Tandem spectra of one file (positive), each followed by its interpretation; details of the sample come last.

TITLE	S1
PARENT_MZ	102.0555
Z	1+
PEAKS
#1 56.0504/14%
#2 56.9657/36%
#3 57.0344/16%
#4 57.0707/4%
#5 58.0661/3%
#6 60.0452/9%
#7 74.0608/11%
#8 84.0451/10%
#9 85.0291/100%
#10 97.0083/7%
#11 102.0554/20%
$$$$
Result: Peaks explained: 85.0291 C4H5O2+, 57.0344 C3H5O+, 56.0504 C3H6N+. Composition C4H8NO2+; not identified further. Possibly formed in the source. Estimated probability 0.92. RT 164 s.

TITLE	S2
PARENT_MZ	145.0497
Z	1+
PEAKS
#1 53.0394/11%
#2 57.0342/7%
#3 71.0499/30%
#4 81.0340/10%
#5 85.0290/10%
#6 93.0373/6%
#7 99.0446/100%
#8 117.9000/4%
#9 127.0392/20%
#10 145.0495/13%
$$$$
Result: Composition C6H9O4+; not identified further. Estimated probability 1.00. RT 165 s.

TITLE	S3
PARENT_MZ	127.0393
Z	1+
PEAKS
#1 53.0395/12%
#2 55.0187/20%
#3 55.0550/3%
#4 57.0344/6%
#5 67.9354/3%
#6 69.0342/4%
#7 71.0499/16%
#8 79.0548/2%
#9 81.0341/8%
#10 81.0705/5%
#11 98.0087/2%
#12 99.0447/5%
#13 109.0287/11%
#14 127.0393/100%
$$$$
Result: Composition C6H7O3+; not identified further. Class: Pyrans. Estimated probability 1.00. RT 166 s.

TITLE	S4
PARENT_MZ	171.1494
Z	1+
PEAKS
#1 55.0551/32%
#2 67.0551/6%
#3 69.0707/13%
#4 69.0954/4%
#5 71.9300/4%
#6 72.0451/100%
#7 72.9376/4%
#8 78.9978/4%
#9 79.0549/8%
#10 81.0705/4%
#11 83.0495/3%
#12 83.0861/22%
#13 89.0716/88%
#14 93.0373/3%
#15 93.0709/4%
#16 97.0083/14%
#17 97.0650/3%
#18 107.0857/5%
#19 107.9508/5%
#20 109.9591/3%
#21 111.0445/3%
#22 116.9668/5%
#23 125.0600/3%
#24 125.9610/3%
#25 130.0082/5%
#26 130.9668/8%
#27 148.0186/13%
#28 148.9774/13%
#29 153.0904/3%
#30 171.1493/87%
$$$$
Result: Ion C9H19N2O+, likely [M+H]+ of C9H18N2O; structure open. Estimated probability 0.90. RT 167 s.
Candidates for C9H18N2O [M+H]+, with the chance of each: 3-Cyclohexyl-1,1-dimethylurea, CN(C)C(=O)NC1CCCCC1 0.37; not listed 0.63

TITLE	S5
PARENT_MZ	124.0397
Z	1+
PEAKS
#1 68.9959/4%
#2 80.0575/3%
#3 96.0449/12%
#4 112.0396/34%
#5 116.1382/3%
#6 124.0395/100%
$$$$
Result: Composition C6H6NO2+; not identified further. Estimated probability 0.98. RT 167 s.
Candidates for C6H5NO2 [M+H]+, with the chance of each: 5-hydroxypyridine-2-carbaldehyde, O=Cc1ccc(O)cn1 0.06; 3-hydroxypyridine-2-carbaldehyde, O=Cc1ncccc1O 0.04; 4-oxo-1H-pyridine-2-carbaldehyde, O=Cc1cc(=O)cc[nH]1 0.04; [1,3]dioxolo[4,5-b]pyridine, c1cnc2c(c1)OCO2 0.04; not listed 0.82

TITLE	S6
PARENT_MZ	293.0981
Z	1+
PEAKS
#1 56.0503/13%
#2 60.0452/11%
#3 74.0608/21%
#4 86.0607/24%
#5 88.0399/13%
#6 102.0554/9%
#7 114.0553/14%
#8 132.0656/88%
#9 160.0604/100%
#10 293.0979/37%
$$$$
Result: Neutral formula C10H16N2O8 ([M+H]+); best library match EDTA, SMILES O=C(O)CN(CCN(CC(=O)O)CC(=O)O)CC(=O)O. Compound class: Organic acids and derivatives / Carboxylic acids and derivatives. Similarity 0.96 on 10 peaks. RT 169 s.

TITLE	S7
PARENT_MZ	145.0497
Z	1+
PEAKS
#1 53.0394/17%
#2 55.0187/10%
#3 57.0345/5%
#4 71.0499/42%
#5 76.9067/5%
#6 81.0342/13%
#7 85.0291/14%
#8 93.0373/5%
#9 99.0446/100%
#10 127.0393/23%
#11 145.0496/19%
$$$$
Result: Composition C6H9O4+; not identified further. Estimated probability 1.00. RT 171 s.

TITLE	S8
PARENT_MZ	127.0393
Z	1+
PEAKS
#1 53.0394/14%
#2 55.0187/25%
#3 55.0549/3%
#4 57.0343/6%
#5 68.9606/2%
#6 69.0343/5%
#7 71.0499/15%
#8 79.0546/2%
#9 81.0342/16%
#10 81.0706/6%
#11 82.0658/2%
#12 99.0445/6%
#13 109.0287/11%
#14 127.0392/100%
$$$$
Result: Composition C6H7O3+; not identified further. Class: Pyrans. Estimated probability 1.00. RT 173 s.

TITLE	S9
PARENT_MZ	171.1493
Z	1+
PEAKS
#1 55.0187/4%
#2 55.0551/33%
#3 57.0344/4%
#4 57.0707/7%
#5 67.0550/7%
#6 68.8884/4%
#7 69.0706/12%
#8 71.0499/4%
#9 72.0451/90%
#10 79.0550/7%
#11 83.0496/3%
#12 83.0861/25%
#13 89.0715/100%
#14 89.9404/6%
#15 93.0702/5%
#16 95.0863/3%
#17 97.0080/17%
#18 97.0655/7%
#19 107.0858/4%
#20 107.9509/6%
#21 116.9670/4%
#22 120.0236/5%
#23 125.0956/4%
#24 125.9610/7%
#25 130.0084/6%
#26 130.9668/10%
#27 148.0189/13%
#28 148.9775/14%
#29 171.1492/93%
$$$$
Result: Ion C9H19N2O+, likely [M+H]+ of C9H18N2O; structure open. Estimated probability 0.90. RT 173 s.
Candidates for C9H18N2O [M+H]+, with the chance of each: 3-Cyclohexyl-1,1-dimethylurea, CN(C)C(=O)NC1CCCCC1 0.37; not listed 0.63

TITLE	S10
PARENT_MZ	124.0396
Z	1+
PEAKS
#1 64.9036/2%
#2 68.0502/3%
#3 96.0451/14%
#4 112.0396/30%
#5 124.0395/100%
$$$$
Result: Assigned ions: 96.0451 C5H6NO+, 68.0502 C4H6N+. Composition C6H6NO2+; not identified further. Estimated probability 0.98. RT 174 s.
Candidates for C6H5NO2 [M+H]+, with the chance of each: 5-hydroxypyridine-2-carbaldehyde, O=Cc1ccc(O)cn1 0.07; 3-hydroxypyridine-2-carbaldehyde, O=Cc1ncccc1O 0.04; 4-oxo-1H-pyridine-2-carbaldehyde, O=Cc1cc(=O)cc[nH]1 0.04; [1,3]dioxolo[4,5-b]pyridine, c1cnc2c(c1)OCO2 0.04; not listed 0.81

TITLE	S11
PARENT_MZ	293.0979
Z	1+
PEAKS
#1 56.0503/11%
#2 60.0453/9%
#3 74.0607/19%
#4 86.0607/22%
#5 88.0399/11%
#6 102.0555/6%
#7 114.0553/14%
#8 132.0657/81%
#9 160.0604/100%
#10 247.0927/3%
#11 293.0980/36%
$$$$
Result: [M+H]+, C10H16N2O8, O=C(O)CN(CCN(CC(=O)O)CC(=O)O)CC(=O)O, EDTA [level 2]. Compound class: Carboxylic acids and derivatives. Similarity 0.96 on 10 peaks. RT 174 s.

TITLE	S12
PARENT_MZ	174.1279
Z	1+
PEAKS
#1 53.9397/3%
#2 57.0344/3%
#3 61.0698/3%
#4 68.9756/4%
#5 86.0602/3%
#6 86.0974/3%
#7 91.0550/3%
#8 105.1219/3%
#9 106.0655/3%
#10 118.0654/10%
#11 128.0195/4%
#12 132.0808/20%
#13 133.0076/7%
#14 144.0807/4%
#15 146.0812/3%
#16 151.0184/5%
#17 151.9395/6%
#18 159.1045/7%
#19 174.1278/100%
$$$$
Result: Fragments: 144.0807 C10H10N+, 132.0808 C9H10N+, 118.0654 C8H8N+. Ion C12H16N+, likely [M+H]+ of C12H15N; structure open. Estimated probability 0.91. RT 176 s.
Candidates for C12H15N [M+H]+, with the chance of each: 2,2,4-Trimethyl-1,2-dihydroquinoline, CC1=CC(C)(C)Nc2ccccc21 0.23; 7,7-dimethyl-8,9-dihydrocyclohepta[b]pyridine, CC1(C)C=Cc2cccnc2CC1 0.04; 1,1-dimethyl-1a,2,3,7b-tetrahydrocyclopropa[h]quinoline, CC1(C)C2CCc3cccnc3C21 0.03; not listed 0.70

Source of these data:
Species: Mus musculus
MS platform: Q Exactive
Preparation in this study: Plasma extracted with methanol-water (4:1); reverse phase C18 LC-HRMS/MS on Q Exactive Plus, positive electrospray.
Extract: methanol-water (4:1)
Health: healthy
Method: C18 positive, Q Exactive Plus
Strain: C57Bl/6j
Material: blood plasma
Treatment: control diet
Data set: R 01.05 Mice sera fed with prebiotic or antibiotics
